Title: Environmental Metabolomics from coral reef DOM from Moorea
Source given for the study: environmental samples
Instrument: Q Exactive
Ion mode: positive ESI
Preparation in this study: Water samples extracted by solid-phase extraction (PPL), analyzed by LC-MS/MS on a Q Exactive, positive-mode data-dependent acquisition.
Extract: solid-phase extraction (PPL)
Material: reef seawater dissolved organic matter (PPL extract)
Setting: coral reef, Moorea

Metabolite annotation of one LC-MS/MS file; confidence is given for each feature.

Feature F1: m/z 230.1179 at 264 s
107.0493 | 100 (C7H7O+ (C7H9NO lost))
124.0759 | 27 (C7H10NO+ (C7H6O lost))
170.0798 | 13
230.1188 | 12 (C14H16NO2+ (precursor))
202.0323 | 9
142.0865 | 6 (C7H12NO2+ (C7H4 lost))
Call: Ion formula C14H16NO2+; adduct and structure open.

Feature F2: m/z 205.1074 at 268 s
87.0443 | 100 (C4H7O2+ (C5H10O3 lost))
101.0599 | 84 (C5H9O2+ (C4H8O3 lost))
119.0705 | 47 (C5H11O3+ (C4H6O2 lost))
149.0667 | 8
148.0618 | 7
105.0549 | 6 (C4H9O3+ (C5H8O2 lost))
145.1012 | 4
131.0856 | 4
159.1171 | 3
Call: C9H17O5+; most likely C9H16O5 as [M+H]+. No structure assigned.

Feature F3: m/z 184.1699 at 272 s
184.1698 | 100 (C11H22NO+ (precursor))
137.1327 | 22 (C10H17+ (CH5NO lost))
166.1593 | 19 (C11H20N+ (H2O lost))
81.0701 | 18 (C6H9+ (C5H13NO lost))
95.0856 | 18 (C7H11+ (C4H11NO lost))
83.0857 | 8 (C6H11+ (C5H11NO lost))
155.1432 | 7 (C10H19O+ (CH3N lost))
97.1013 | 6 (C7H13+ (C4H9NO lost))
82.0654 | 2 (C5H8N+ (C6H14O lost))
96.0809 | 2 (C6H10N+ (C5H12O lost))
124.0759 | 2
93.0701 | 1 (C7H9+ (C4H13NO lost))
132.0620 | 1
107.0856 | 1 (C8H11+ (C3H11NO lost))
85.0653 | 1 (C5H9O+ (C6H13N lost))
123.1170 | 1 (C9H15+ (C2H7NO lost))
86.0602 | 1
83.0494 | 1
84.0810 | 1
166.1224 | 1
111.1170 | 1
79.0544 | 1
Call: Ion formula C11H22NO+; adduct and structure open.

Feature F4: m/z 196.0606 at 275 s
140.0343 | 100 (C6H6NO3+ (C3H4O lost))
182.0450 | 59 (C8H8NO4+ (CH2 lost))
196.0605 | 43 (C9H10NO4+ (precursor))
154.0500 | 9 (C7H8NO3+ (C2H2O lost))
Call: Ion formula C9H10NO4+; adduct and structure open. Likely class: Pyridines and derivatives.

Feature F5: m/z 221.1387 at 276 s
115.0756 | 100 (C6H11O2+ (C4H10O3 lost))
101.0599 | 60 (C5H9O2+ (C5H12O3 lost))
161.0965 | 19
161.0602 | 15
89.0598 | 13 (C4H9O2+ (C6H12O3 lost))
133.1015 | 13
119.0860 | 12 (C9H11+ (CH10O5 lost))
105.0701 | 12 (C8H9+ (C2H12O5 lost))
147.0807 | 11
110.0604 | 11
133.0650 | 11 (C9H9O+ (CH12O4 lost))
111.0636 | 10
145.0863 | 10 (C7H13O3+ (C3H8O2 lost))
149.1078 | 10
175.1119 | 10
83.0494 | 9 (C5H7O+ (C5H14O4 lost))
175.0755 | 9
176.1072 | 8
87.0444 | 7 (C4H7O2+ (C6H14O3 lost))
179.1070 | 7
93.0700 | 6 (C7H9+ (C3H12O5 lost))
203.1072 | 6
Call: C10H21O5+; most likely C10H20O5 as [M+H]+. No structure assigned.

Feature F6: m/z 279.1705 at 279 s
120.0809 | 100 (C8H10N+ (C7H13NO3 lost))
180.1021 | 91 (C10H14NO2+ (C5H9NO lost))
132.1021 | 10 (C6H14NO2+ (C9H9NO lost))
279.1702 | 10 (C15H23N2O3+ (precursor))
163.0756 | 4 (C10H11O2+ (C5H12N2O lost))
219.1501 | 4
Call: C15H23N2O3+; most likely C15H22N2O3 as [M+H]+. No structure assigned. Likely class: Carboxylic acids and derivatives.
Possible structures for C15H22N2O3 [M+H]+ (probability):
- COC(=O)C(Cc1ccccc1)NC(=O)C(N)C(C)C (19%)
- other (81%)

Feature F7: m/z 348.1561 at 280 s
235.1084 | 100 (C12H15N2O3+ (C5H7NO2 lost))
175.0871 | 51 (C10H11N2O+ (C7H11NO4 lost))
202.0864 | 49 (C12H12NO2+ (C5H10N2O3 lost))
160.0759 | 21 (C10H10NO+ (C7H12N2O4 lost))
86.0966 | 16 (C5H12N+)
130.0864 | 9 (C6H12NO2+)
217.0988 | 8
158.0602 | 8 (C10H8NO+ (C7H14N2O4 lost))
219.1137 | 7 (C12H15N2O2+ (C5H7NO3 lost))
130.0654 | 6 (C9H8N+)
120.0808 | 5 (C8H10N+)
253.1081 | 5 (C13H17O5+ (C4H5N3 lost))
218.0814 | 4 (C12H12NO3+ (C5H10N2O2 lost))
281.1026 | 4
84.0448 | 4 (C4H6NO+)
316.1218 | 4
313.1295 | 4
288.1267 | 4
165.0915 | 4
159.0920 | 4
331.1301 | 3
141.0663 | 3
Call: Best ion formula, uncertain: C17H22N3O5+.

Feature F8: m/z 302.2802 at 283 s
302.2802 | 100 (C16H36N3O2+ (precursor))
228.1962 | 85 (C13H26NO2+ (C3H10N2 lost))
210.1856 | 28 (C13H24NO+ (C3H12N2O lost))
285.2537 | 8 (C16H33N2O2+ (NH3 lost))
284.2696 | 7 (C16H34N3O+ (H2O lost))
98.0602 | 5 (C5H8NO+)
100.0758 | 5 (C5H10NO+)
267.2432 | 3
Call: Best formula C16H35N3O2 as [M+H]+; not identified further.

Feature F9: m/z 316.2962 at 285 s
228.1962 | 100 (C13H26NO2+ (C4H12N2 lost))
316.2962 | 75 (C17H38N3O2+ (precursor))
299.2694 | 42 (C17H35N2O2+ (NH3 lost))
170.0603 | 40
130.0865 | 37 (C6H12NO2+ (C11H26N2 lost))
159.0920 | 34
210.1856 | 30
128.0708 | 22 (C6H10NO2+ (C11H28N2 lost))
299.1395 | 17
245.2225 | 15 (C13H29N2O2+ (C4H9N lost))
132.0809 | 7 (C9H10N+ (C8H28N2O2 lost))
98.0603 | 6 (C5H8NO+)
100.0759 | 6 (C5H10NO+)
185.0928 | 5
125.0710 | 3
Call: C17H38N3O2+; most likely C17H37N3O2 as [M+H]+. No structure assigned.

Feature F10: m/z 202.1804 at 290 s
202.1803 | 100 (C11H24NO2+ (precursor))
184.1699 | 49 (C11H22NO+ (H2O lost))
166.1593 | 25 (C11H20N+ (2 H2O lost))
149.1328 | 22 (C11H17+ (2 H2O + NH3 lost))
156.1750 | 17 (C10H22N+ (CH2O2 lost))
83.0858 | 16 (C6H11+ (C5H13NO2 lost))
100.0758 | 14 (C5H10NO+ (C6H14O lost))
81.0701 | 13 (C6H9+ (C5H15NO2 lost))
93.0700 | 12 (C7H9+ (C4H15NO2 lost))
141.1275 | 12 (C9H17O+ (C2H7NO lost))
99.0806 | 10 (C6H11O+ (C5H13NO lost))
107.0857 | 8 (C8H11+ (C3H13NO2 lost))
167.1433 | 8 (C11H19O+ (H2O + NH3 lost))
97.1014 | 6 (C7H13+ (C4H11NO2 lost))
97.0650 | 5 (C6H9O+ (C5H15NO lost))
138.1280 | 4 (C9H16N+ (C2H8O2 lost))
123.1170 | 4 (C9H15+ (C2H9NO2 lost))
79.0545 | 4 (C6H7+ (C5H17NO2 lost))
121.1012 | 4 (C9H13+ (C2H11NO2 lost))
95.0857 | 4 (C7H11+ (C4H13NO2 lost))
109.1014 | 2 (C8H13+ (C3H11NO2 lost))
82.0654 | 2
Call: C11H24NO2+; most likely C11H23NO2 as [M+H]+. No structure assigned.

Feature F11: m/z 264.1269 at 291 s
129.0370 | 100 (C6H9OS+ (C5H13NO3 lost))
87.0265 | 98 (C4H7S+ (C7H15NO4 lost))
129.0911 | 72 (C7H13O2+ (C4H9NO2S lost))
247.0999 | 44 (C11H19O4S+ (NH3 lost))
264.1244 | 34 (C11H22NO4S+ (precursor))
101.0421 | 34 (C5H9S+ (C6H13NO4 lost))
97.0649 | 31 (C6H9O+ (C5H13NO3S lost))
232.1331 | 19
204.1033 | 13
87.0806 | 10 (C5H11O+ (C6H11NO3S lost))
120.0809 | 9 (C8H10N+ (C3H12O4S lost))
119.0162 | 6 (C4H7O2S+ (C7H15NO2 lost))
232.0969 | 6
204.1372 | 5
169.0862 | 4 (C9H13O3+ (C2H9NOS lost))
246.1122 | 4
182.1176 | 4 (C10H16NO2+ (CH6O2S lost))
187.0968 | 4
204.0650 | 3
172.0783 | 3
127.0754 | 3
86.9903 | 3
Call: Best ion formula, uncertain: C11H22NO4S+.

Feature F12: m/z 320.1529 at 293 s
107.0856 | 100 (C8H11+)
185.0633 | 63 (C9H13O2S+ (C5H13NO3 lost))
217.0896 | 60 (C10H17O3S+ (C4H9NO2 lost))
136.0428 | 49 (C4H10NO2S+ (C10H16O3 lost))
171.1017 | 38 (C9H15O3+ (C5H11NO2S lost))
185.1174 | 26 (C10H17O3+ (C4H9NO2S lost))
320.1522 | 23 (C14H26NO5S+ (precursor))
157.0684 | 15 (C8H13OS+ (C6H13NO4 lost))
119.0162 | 15 (C4H7O2S+)
153.0912 | 14 (C9H13O2+ (C5H13NO3S lost))
135.0805 | 13 (C9H11O+ (C5H15NO4S lost))
139.0577 | 12 (C8H11S+ (C6H15NO5 lost))
79.0544 | 11 (C6H7+)
111.0441 | 8 (C6H7O2+)
125.0962 | 7 (C8H13O+ (C6H13NO4S lost))
81.0701 | 5 (C6H9+)
105.0700 | 4 (C8H9+)
302.1416 | 4 (C14H24NO4S+ (H2O lost))
76.0218 | 4
99.0804 | 3
167.1068 | 3
95.0856 | 3
Call: C14H26NO5S+; most likely C14H25NO5S as [M+H]+. No structure assigned. Likely class: Carboxylic acids and derivatives.

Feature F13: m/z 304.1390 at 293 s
115.0391 | 100 (C5H7O3+ (C8H15NO4 lost))
130.0864 | 38 (C6H12NO2+ (C7H10O5 lost))
158.0815 | 36 (C7H12NO3+ (C6H10O4 lost))
244.1182 | 34 (C11H18NO5+ (C2H4O2 lost))
180.0657 | 33
212.0921 | 23 (C10H14NO4+ (C3H8O3 lost))
272.1129 | 20 (C12H18NO6+ (CH4O lost))
87.0443 | 13 (C4H7O2+)
98.0602 | 11 (C5H8NO+)
138.0551 | 9 (C7H8NO2+ (C6H14O5 lost))
190.1077 | 9 (C8H16NO4+ (C5H6O3 lost))
173.0813 | 7 (C8H13O4+ (C5H9NO3 lost))
152.0708 | 6 (C8H10NO2+ (C5H12O5 lost))
198.0762 | 6 (C9H12NO4+ (C4H10O3 lost))
113.0599 | 3
112.0759 | 3
240.0869 | 3
Call: C13H22NO7+; most likely C13H21NO7 as [M+H]+. No structure assigned. Likely class: Carboxylic acids and derivatives.

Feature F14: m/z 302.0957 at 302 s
302.0956 | 100 (C15H16N3O2S+ (precursor))
270.0696 | 72 (C14H12N3OS+ (CH4O lost))
117.0574 | 29 (C8H7N+•)
228.0593 | 28 (C12H10N3S+ (C3H6O2 lost))
153.0118 | 20 (C6H5N2OS+ (C9H11NO lost))
185.0381 | 16 (C7H9N2O2S+ (C8H7N lost))
125.0169 | 13 (C5H5N2S+ (C10H11NO2 lost))
143.0274 | 2
Call: C15H16N3O2S+; most likely C15H15N3O2S as [M+H]+. No structure assigned.

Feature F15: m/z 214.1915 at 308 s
214.1917 | 100 (C11H24N3O+ (precursor))
154.1592 | 15 (C10H20N+ (CH4N2O lost))
196.1810 | 11 (C11H22N3+ (H2O lost))
85.0762 | 7 (C4H9N2+ (C7H15NO lost))
167.1545 | 3 (C10H19N2+ (CH5NO lost))
179.1545 | 2 (C11H19N2+ (H2O + NH3 lost))
155.1432 | 2 (C10H19O+ (CH5N3 lost))
152.1436 | 1 (C10H18N+ (CH6N2O lost))
112.0870 | 1 (C5H10N3+ (C6H14O lost))
95.0856 | 1 (C7H11+ (C4H13N3O lost))
169.1702 | 1 (C10H21N2+ (CH3NO lost))
81.0701 | 1 (C6H9+ (C5H15N3O lost))
Call: Ion formula C11H24N3O+; adduct and structure open.

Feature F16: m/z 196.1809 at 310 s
196.1810 | 100 (C11H22N3+ (precursor))
154.1592 | 30 (C10H20N+ (CH2N2 lost))
85.0762 | 19 (C4H9N2+ (C7H13N lost))
164.0708 | 8
179.1545 | 6 (C11H19N2+ (NH3 lost))
167.1545 | 6 (C10H19N2+ (CH3N lost))
136.0758 | 6
152.1436 | 5 (C10H18N+ (CH4N2 lost))
169.1701 | 3 (C10H21N2+ (HCN lost))
95.0856 | 2 (C7H11+ (C4H11N3 lost))
81.0701 | 2 (C6H9+ (C5H13N3 lost))
112.0870 | 1
Call: Best ion formula, uncertain: C11H22N3+.

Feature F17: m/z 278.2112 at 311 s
278.2115 | 100 (C17H28NO2+ (precursor))
121.1013 | 51 (C9H13+ (C8H15NO2 lost))
149.0963 | 16 (C10H13O+ (C7H15NO lost))
124.1122 | 15 (C8H14N+ (C9H14O2 lost))
107.0856 | 12 (C8H11+ (C9H17NO2 lost))
181.1225 | 9 (C11H17O2+ (C6H11N lost))
98.0966 | 3 (C6H12N+ (C11H16O2 lost))
Call: Ion formula C17H28NO2+; adduct and structure open.

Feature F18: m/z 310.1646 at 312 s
246.1127 | 100 (C14H16NO3+ (C2H8O2 lost))
278.1388 | 76 (C15H20NO4+ (CH4O lost))
310.1649 | 57 (C16H24NO5+ (precursor))
218.1180 | 46 (C13H16NO2+ (C3H8O3 lost))
251.0470 | 35
190.1229 | 24 (C12H16NO+ (C4H8O4 lost))
236.1285 | 8 (C13H18NO3+ (C3H6O2 lost))
264.1235 | 7 (C14H18NO4+ (C2H6O lost))
292.1184 | 6
278.1045 | 5
250.1074 | 4 (C13H16NO4+ (C3H8O lost))
148.0754 | 3
Call: Ion formula C16H24NO5+; adduct and structure open.

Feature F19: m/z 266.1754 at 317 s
121.0649 | 100 (C8H9O+ (C7H15NO2 lost))
199.1120 | 32 (C14H15O+ (CH9NO2 lost))
217.1228 | 23 (C14H17O2+ (CH7NO lost))
141.0912 | 9 (C8H13O2+ (C7H11NO lost))
266.1760 | 9 (C15H24NO3+ (precursor))
81.0701 | 7 (C6H9+ (C9H15NO3 lost))
176.1072 | 7 (C11H14NO+ (C4H10O2 lost))
249.1488 | 6 (C15H21O3+ (NH3 lost))
171.0807 | 4
173.0961 | 3
Call: Ion formula C15H24NO3+; adduct and structure open.

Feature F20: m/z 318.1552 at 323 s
101.0599 | 100 (C5H9O2+)
129.0548 | 96 (C6H9O3+ (C8H15NO4 lost))
194.0814 | 77
226.1077 | 71 (C11H16NO4+ (C3H8O3 lost))
130.0864 | 36 (C6H12NO2+ (C8H12O5 lost))
158.0815 | 34 (C7H12NO3+ (C7H12O4 lost))
254.1024 | 29 (C12H16NO5+ (C2H8O2 lost))
258.1339 | 26 (C12H20NO5+ (C2H4O2 lost))
190.1078 | 21 (C8H16NO4+ (C6H8O3 lost))
286.1281 | 16 (C13H20NO6+ (CH4O lost))
98.0602 | 16 (C5H8NO+)
99.0442 | 14 (C5H7O2+)
166.0865 | 12 (C9H12NO2+ (C5H12O5 lost))
152.0707 | 9 (C8H10NO2+ (C6H14O5 lost))
269.1024 | 8 (C13H17O6+ (CH7NO lost))
223.0967 | 7 (C12H15O4+ (C2H9NO3 lost))
173.0812 | 7 (C8H13O4+ (C6H11NO3 lost))
241.1065 | 6 (C12H17O5+ (C2H7NO2 lost))
255.1227 | 6 (C13H19O5+ (CH5NO2 lost))
251.0913 | 6 (C13H15O5+ (CH9NO2 lost))
209.0808 | 6 (C11H13O4+ (C3H11NO3 lost))
205.0860 | 6 (C12H13O3+ (C2H11NO4 lost))
Call: Ion formula C14H24NO7+; adduct and structure open. Likely class: Carboxylic acids and derivatives.

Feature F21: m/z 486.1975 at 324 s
451.1599 | 100 (C22H27O10+ (H2O + NH3 lost))
391.1391 | 73 (C20H23O8+ (C2H9NO3 lost))
419.1300 | 70
437.1421 | 64
373.1288 | 58 (C20H21O7+ (C2H11NO4 lost))
117.0546 | 55 (C5H9O3+)
433.1404 | 54
405.1558 | 52 (C21H25O8+ (CH7NO3 lost))
359.1127 | 51 (C19H19O7+ (C3H13NO4 lost))
285.1122 | 49
447.3476 | 45
313.1074 | 44
327.1228 | 42 (C19H19O5+ (C3H13NO6 lost))
423.1703 | 40
345.1336 | 40 (C19H21O6+ (C3H11NO5 lost))
341.1020 | 38 (C19H17O6+ (C3H15NO5 lost))
355.1166 | 38
469.1699 | 36 (C22H29O11+ (NH3 lost))
331.1179 | 36
409.1524 | 34
401.1149 | 33
341.1393 | 33 (C20H21O5+ (C2H11NO6 lost))
Call: Ion formula C22H32NO11+; adduct and structure open.

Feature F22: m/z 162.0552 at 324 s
162.0550 | 100 (C9H8NO2+ (precursor))
106.0652 | 31 (C7H8N+ (C2O2 lost))
134.0601 | 24 (C8H8NO+ (CO lost))
137.0472 | 14 (C7H7NO2+•)
79.0544 | 6 (C6H7+ (C3HNO2 lost))
119.0365 | 3
133.0523 | 3
105.0336 | 2 (C7H5O+ (C2H3NO lost))
147.0315 | 2
92.0257 | 1
Call: Ion formula C9H8NO2+; adduct and structure open.
Possible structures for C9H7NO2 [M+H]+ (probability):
- 1-Methylisatin, CN1C(=O)C(=O)c2ccccc21 (41%)
- Cn1c2occc2c2ccoc21 (3%)
- other (56%)

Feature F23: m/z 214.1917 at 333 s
214.1917 | 100 (C11H24N3O+ (precursor))
196.1811 | 13 (C11H22N3+ (H2O lost))
154.1593 | 13 (C10H20N+ (CH4N2O lost))
85.0762 | 5 (C4H9N2+ (C7H15NO lost))
167.1545 | 3 (C10H19N2+ (CH5NO lost))
182.0641 | 3
91.0544 | 3 (C7H7+ (C4H17N3O lost))
151.0756 | 2
140.1435 | 2 (C9H18N+ (C2H6N2O lost))
179.1545 | 2 (C11H19N2+ (H2O + NH3 lost))
155.1434 | 2 (C10H19O+ (CH5N3 lost))
84.0810 | 1 (C5H10N+ (C6H14N2O lost))
141.0007 | 1
152.1437 | 1 (C10H18N+ (CH6N2O lost))
112.0872 | 1 (C5H10N3+ (C6H14O lost))
81.0701 | 1 (C6H9+ (C5H15N3O lost))
95.0856 | 1 (C7H11+ (C4H13N3O lost))
154.1235 | 1 (C9H16NO+ (C2H8N2 lost))
158.0275 | 1
182.1657 | 1 (C10H20N3+ (CH4O lost))
147.0442 | 1
179.1066 | 1
Call: C11H24N3O+; most likely C11H23N3O as [M+H]+. No structure assigned.

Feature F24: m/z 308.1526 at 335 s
95.0856 | 100 (C7H11+)
113.0962 | 65 (C7H13O+ (C6H13NO4S lost))
291.1260 | 61 (C13H23O5S+ (NH3 lost))
119.0163 | 44 (C4H7O2S+ (C9H19NO3 lost))
145.0684 | 23 (C7H13OS+ (C6H13NO4 lost))
308.1518 | 17 (C13H26NO5S+ (precursor))
127.0577 | 15 (C7H11S+ (C6H15NO5 lost))
86.9901 | 14 (C3H3OS+)
85.1013 | 11 (C6H13+)
155.1069 | 6 (C9H15O2+ (C4H11NO3S lost))
187.0789 | 6 (C9H15O2S+ (C4H11NO3 lost))
143.0891 | 6 (C8H15S+ (C5H11NO5 lost))
231.1050 | 6 (C11H19O3S+ (C2H7NO2 lost))
123.0805 | 5 (C8H11O+ (C5H15NO4S lost))
93.0700 | 5 (C7H9+)
234.1124 | 4
203.1102 | 4 (C10H19O2S+ (C3H7NO3 lost))
276.1232 | 4
173.1176 | 3
Call: Best ion formula, uncertain: C13H26NO5S+.

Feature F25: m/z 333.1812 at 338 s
333.1811 | 100 (C18H25N2O4+ (precursor))
150.0916 | 26 (C9H12NO+ (C9H13NO3 lost))
124.0760 | 23 (C7H10NO+)
209.1051 | 20 (C11H15NO3+•)
210.1128 | 16 (C11H16NO3+ (C7H9NO lost))
315.1683 | 9
178.0862 | 9 (C10H12NO2+ (C8H13NO2 lost))
301.1538 | 6
316.1541 | 5 (C18H22NO4+ (NH3 lost))
273.0767 | 5
193.1588 | 4 (C13H21O+ (C5H4N2O3 lost))
301.1180 | 4
221.1535 | 4 (C14H21O2+ (C4H4N2O2 lost))
157.1017 | 3 (C12H13+ (C6H12N2O4 lost))
305.1860 | 3 (C17H25N2O3+ (CO lost))
288.1605 | 3 (C17H22NO3+ (CH3NO lost))
227.1079 | 3 (C15H15O2+ (C3H10N2O2 lost))
159.0656 | 3 (C7H11O4+ (C11H14N2 lost))
109.0650 | 3 (C7H9O+)
273.1200 | 3
213.0909 | 3 (C14H13O2+ (C4H12N2O2 lost))
185.0960 | 3 (C13H13O+ (C5H12N2O3 lost))
Call: Best ion formula, uncertain: C18H25N2O4+.
